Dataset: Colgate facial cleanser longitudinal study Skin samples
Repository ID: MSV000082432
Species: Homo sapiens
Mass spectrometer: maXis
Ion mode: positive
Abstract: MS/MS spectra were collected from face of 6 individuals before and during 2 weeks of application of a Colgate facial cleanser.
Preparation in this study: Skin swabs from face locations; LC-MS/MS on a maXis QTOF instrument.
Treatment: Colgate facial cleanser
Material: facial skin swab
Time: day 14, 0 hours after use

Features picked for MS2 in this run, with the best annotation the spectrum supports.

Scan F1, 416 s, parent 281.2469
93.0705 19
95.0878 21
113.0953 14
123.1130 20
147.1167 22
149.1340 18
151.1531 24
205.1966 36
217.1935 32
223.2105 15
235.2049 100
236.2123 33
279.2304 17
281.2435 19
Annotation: Ion formula C18H33O2+; adduct and structure open. Confidence 0.93.
Peak assignments: 235.2049 C16H27O+ loss of C2H6O; 217.1935 C16H25+ loss of C2H8O2; 147.1167 C11H15+ loss of C7H18O2; 113.0953 C7H13O+ loss of C11H20O; 93.0705 C7H9+ loss of C11H24O2

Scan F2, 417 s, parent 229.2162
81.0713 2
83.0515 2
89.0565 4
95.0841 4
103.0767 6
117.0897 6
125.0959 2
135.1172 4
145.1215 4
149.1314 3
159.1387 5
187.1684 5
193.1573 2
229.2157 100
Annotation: Ion C14H29O2+, likely [M+H]+ of C14H28O2; structure open. Confidence 0.95.
Peak assignments: 229.2157 C14H29O2+ precursor; 187.1684 C11H23O2+ loss of C3H6; 159.1387 C9H19O2+ loss of C5H10; 149.1314 C11H17+ loss of C3H12O2; 145.1215 C8H17O2+ loss of C6H12; 125.0959 C8H13O+ loss of C6H16O; 117.0897 C6H13O2+ loss of C8H16; 95.0841 C7H11+ loss of C7H18O2
Chance of each structure for C14H28O2 [M+H]+: Methyl tridecanoate, CCCCCCCCCCCCC(=O)OC: 0.36; Ethyl dodecanoate, CCCCCCCCCCCC(=O)OCC: 0.11; Dodecyl acetate, CCCCCCCCCCCCOC(C)=O: 0.09; none of these: 0.44

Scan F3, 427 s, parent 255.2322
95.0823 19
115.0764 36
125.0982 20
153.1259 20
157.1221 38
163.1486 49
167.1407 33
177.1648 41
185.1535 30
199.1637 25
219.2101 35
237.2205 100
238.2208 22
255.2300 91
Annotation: Ion formula C16H31O2+; adduct and structure open. Confidence 1.00.
Peak assignments: 255.2300 C16H31O2+ precursor; 237.2205 C16H29O+ loss of H2O; 219.2101 C16H27+ loss of 2 H2O; 185.1535 C11H21O2+ loss of C5H10; 177.1648 C13H21+ loss of C3H10O2; 157.1221 C9H17O2+ loss of C7H14; 153.1259 C10H17O+ loss of C6H14O; 115.0764 C6H11O2+ loss of C10H20

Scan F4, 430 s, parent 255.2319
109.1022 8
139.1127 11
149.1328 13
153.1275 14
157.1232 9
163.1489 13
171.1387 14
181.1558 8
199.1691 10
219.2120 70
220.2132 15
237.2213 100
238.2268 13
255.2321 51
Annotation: Ion formula C16H31O2+; adduct and structure open. Confidence 1.00.
Peak assignments: 255.2321 C16H31O2+ precursor; 237.2213 C16H29O+ loss of H2O; 219.2120 C16H27+ loss of 2 H2O; 199.1691 C12H23O2+ loss of C4H8; 171.1387 C10H19O2+ loss of C6H12; 157.1232 C9H17O2+ loss of C7H14; 153.1275 C10H17O+ loss of C6H14O; 139.1127 C9H15O+ loss of C7H16O; 109.1022 C8H13+ loss of C8H18O2

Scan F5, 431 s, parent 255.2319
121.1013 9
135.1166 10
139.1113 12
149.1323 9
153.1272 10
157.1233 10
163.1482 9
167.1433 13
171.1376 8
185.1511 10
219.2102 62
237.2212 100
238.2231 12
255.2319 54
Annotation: Ion formula C16H31O2+; adduct and structure open. Confidence 1.00.
Peak assignments: 255.2319 C16H31O2+ precursor; 237.2212 C16H29O+ loss of H2O; 219.2102 C16H27+ loss of 2 H2O; 171.1376 C10H19O2+ loss of C6H12; 167.1433 C11H19O+ loss of C5H12O; 157.1233 C9H17O2+ loss of C7H14; 153.1272 C10H17O+ loss of C6H14O; 139.1113 C9H15O+ loss of C7H16O; 135.1166 C10H15+ loss of C6H16O2; 121.1013 C9H13+ loss of C7H18O2

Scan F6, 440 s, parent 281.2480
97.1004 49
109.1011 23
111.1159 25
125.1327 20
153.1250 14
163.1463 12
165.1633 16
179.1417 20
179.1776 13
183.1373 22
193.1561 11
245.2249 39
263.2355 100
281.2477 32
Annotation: Ion formula C18H33O2+; adduct and structure open. Confidence 1.00.
Peak assignments: 281.2477 C18H33O2+ precursor; 263.2355 C18H31O+ loss of H2O; 245.2249 C18H29+ loss of 2 H2O; 183.1373 C11H19O2+ loss of C7H14; 179.1417 C12H19O+ loss of C6H14O; 165.1633 C12H21+ loss of C6H12O2; 125.1327 C9H17+ loss of C9H16O2; 111.1159 C8H15+ loss of C10H18O2; 109.1011 C8H13+ loss of C10H20O2; 97.1004 C7H13+ loss of C11H20O2

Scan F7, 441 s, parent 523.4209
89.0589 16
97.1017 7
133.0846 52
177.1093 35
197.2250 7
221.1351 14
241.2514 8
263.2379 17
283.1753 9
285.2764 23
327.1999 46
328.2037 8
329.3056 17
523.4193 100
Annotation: Ion C28H59O8+, likely [M+H]+ of C28H58O8; structure open. Confidence 0.91.
Peak assignments: 523.4193 C28H59O8+ precursor; 329.3056 C20H41O3+ loss of C8H18O5; 327.1999 C14H31O8+ loss of C14H28; 285.2764 C18H37O2+; 283.1753 C12H27O7+; 263.2379 C18H31O+; 241.2514 C16H33O+; 197.2250 C14H29+; 97.1017 C7H13+
Chance of each structure for C28H58O8 [M+H]+: CCCCCCCCCCCCCCOCCOCCOCCOCCOCCOCCOCCO: 0.45; none of these: 0.55

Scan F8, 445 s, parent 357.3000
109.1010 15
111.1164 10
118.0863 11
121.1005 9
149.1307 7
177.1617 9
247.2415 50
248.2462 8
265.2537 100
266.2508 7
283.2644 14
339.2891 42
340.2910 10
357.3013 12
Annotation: Ion C21H41O4+, likely [M+H]+ of C21H40O4; structure open. Likely class: Glycerolipids. Confidence 0.95.
Peak assignments: 357.3013 C21H41O4+ precursor; 339.2891 C21H39O3+ loss of H2O; 283.2644 C18H35O2+ loss of C3H6O2; 265.2537 C18H33O+ loss of C3H8O3; 247.2415 C18H31+ loss of C3H10O4; 121.1005 C9H13+; 111.1164 C8H15+; 109.1010 C8H13+

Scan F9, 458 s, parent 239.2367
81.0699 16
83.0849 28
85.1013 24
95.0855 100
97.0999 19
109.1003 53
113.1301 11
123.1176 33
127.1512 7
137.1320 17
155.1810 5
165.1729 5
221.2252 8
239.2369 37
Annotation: Ion formula C16H31O+; adduct and structure open. Confidence 1.00.
Peak assignments: 239.2369 C16H31O+ precursor; 221.2252 C16H29+ loss of H2O; 137.1320 C10H17+ loss of C6H14O; 123.1176 C9H15+ loss of C7H16O; 109.1003 C8H13+ loss of C8H18O; 97.0999 C7H13+ loss of C9H18O; 95.0855 C7H11+ loss of C9H20O; 85.1013 C6H13+ loss of C10H18O; 83.0849 C6H11+ loss of C10H20O; 81.0699 C6H9+ loss of C10H22O

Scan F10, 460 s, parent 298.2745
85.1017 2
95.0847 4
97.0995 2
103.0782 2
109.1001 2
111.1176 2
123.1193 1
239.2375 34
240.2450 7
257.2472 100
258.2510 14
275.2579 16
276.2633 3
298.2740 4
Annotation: Ion formula C18H36NO2+; adduct and structure open. Confidence 0.95.
Peak assignments: 298.2740 C18H36NO2+ precursor; 257.2472 C16H33O2+ loss of C2H3N; 239.2375 C16H31O+ loss of C2H5NO; 95.0847 C7H11+

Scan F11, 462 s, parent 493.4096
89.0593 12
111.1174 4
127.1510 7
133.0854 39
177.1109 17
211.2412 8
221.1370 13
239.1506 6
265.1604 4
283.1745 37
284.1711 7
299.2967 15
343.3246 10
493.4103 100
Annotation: Ion C27H57O7+, likely [M+H]+ of C27H56O7; structure open. Likely class: Organooxygen compounds. Confidence 0.94.
Peak assignments: 493.4103 C27H57O7+ precursor; 283.1745 C12H27O7+; 211.2412 C15H31+; 111.1174 C8H15+
Chance of each structure for C27H56O7 [M+H]+: CCCCCCCCCCCCCCCOCCOCCOCCOCCOCCOCCO: 0.45; CC(C)CCCC(C)CCCC(C)CCOCCOCCOCCOCCOCCOCCO: 0.04; none of these: 0.51

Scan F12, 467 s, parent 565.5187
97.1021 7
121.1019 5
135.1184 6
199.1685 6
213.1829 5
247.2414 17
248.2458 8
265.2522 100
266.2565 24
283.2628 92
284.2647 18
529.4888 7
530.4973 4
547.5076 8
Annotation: Ion formula C36H69O4+; adduct and structure open. Confidence 1.00.
Peak assignments: 547.5076 C36H67O3+ loss of H2O; 283.2628 C18H35O2+; 265.2522 C18H33O+; 247.2414 C18H31+; 213.1829 C13H25O2+; 199.1685 C12H23O2+; 121.1019 C9H13+; 97.1021 C7H13+

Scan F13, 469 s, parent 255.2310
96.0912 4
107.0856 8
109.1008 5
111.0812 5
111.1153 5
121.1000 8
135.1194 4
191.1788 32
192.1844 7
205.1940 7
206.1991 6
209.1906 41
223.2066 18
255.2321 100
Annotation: Ion formula C16H31O2+; adduct and structure open. Confidence 1.00.
Peak assignments: 255.2321 C16H31O2+ precursor; 223.2066 C15H27O+ loss of CH4O; 209.1906 C14H25O+ loss of C2H6O; 205.1940 C15H25+ loss of CH6O2; 191.1788 C14H23+ loss of C2H8O2; 121.1000 C9H13+ loss of C7H18O2; 111.1153 C8H15+ loss of C8H16O2; 111.0812 C7H11O+ loss of C9H20O; 109.1008 C8H13+ loss of C8H18O2; 107.0856 C8H11+ loss of C8H20O2

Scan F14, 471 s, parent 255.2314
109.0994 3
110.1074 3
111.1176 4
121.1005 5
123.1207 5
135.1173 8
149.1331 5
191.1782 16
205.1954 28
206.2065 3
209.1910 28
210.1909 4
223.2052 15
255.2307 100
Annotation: Ion formula C16H31O2+; adduct and structure open. Likely class: Fatty Acyls. Confidence 1.00.
Peak assignments: 255.2307 C16H31O2+ precursor; 223.2052 C15H27O+ loss of CH4O; 209.1910 C14H25O+ loss of C2H6O; 205.1954 C15H25+ loss of CH6O2; 191.1782 C14H23+ loss of C2H8O2; 135.1173 C10H15+ loss of C6H16O2; 121.1005 C9H13+ loss of C7H18O2; 111.1176 C8H15+ loss of C8H16O2

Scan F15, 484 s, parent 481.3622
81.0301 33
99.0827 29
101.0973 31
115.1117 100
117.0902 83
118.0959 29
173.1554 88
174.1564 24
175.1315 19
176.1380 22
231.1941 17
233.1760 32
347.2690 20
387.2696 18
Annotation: Unassigned.

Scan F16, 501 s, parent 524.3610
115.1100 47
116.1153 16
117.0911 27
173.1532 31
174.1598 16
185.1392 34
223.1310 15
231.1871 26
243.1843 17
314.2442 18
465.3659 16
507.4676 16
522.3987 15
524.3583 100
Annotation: Unknown.

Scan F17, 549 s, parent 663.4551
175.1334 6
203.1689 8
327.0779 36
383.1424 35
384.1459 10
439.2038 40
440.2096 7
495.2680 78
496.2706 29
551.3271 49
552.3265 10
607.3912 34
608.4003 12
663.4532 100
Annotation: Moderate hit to Tris(2,4-di-tert-butylphenyl)phosphate, CC(C)(C)c1ccc(OP(=O)(Oc2ccc(C(C)(C)C)cc2C(C)(C)C)Oc2ccc(C(C)(C)C)cc2C(C)(C)C)c(C(C)(C)C)c1; C42H63O4P as [M+H]+. The formula is firmer than the structure.
Peak assignments: 663.4532 C42H64O4P+ precursor; 607.3912 C38H56O4P+ loss of C4H8; 551.3271 C34H48O4P+ loss of C8H16; 495.2680 C30H40O4P+ loss of C12H24; 439.2038 C26H32O4P+; 383.1424 C22H24O4P+

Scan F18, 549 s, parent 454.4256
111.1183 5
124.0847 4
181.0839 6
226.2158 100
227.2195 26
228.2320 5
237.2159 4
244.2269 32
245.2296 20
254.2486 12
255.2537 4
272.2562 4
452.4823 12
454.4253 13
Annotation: Ion C28H56NO3+, likely [M+H]+ of C28H55NO3; structure open. Likely class: Fatty Acyls. Confidence 0.97.
Peak assignments: 454.4253 C28H56NO3+ precursor; 254.2486 C16H32NO+; 244.2269 C14H30NO2+; 228.2320 C14H30NO+; 226.2158 C14H28NO+
Chance of each structure for C28H55NO3 [M+H]+: CCCCCCCCCCCCCC(=O)OCCNC(=O)CCCCCCCCCCC (in silico): 0.16; N-dodecanoyl-N-(2-hydroxyethyl)tetradecanamide, CCCCCCCCCCCCCC(=O)N(CCO)C(=O)CCCCCCCCCCC: 0.04; none of these: 0.80

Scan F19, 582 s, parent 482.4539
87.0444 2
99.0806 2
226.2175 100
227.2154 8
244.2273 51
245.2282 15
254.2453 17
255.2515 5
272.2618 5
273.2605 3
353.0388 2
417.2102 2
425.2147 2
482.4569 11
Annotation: Ion C30H60NO3+, likely [M+H]+ of C30H59NO3; structure open. Confidence 0.98.
Peak assignments: 482.4569 C30H60NO3+ precursor; 244.2273 C14H30NO2+; 226.2175 C14H28NO+
Chance of each structure for C30H59NO3 [M+H]+: CCCCCCCCCCCCCCCC(=O)OCCNC(=O)CCCCCCCCCCC (in silico): 0.16; none of these: 0.84
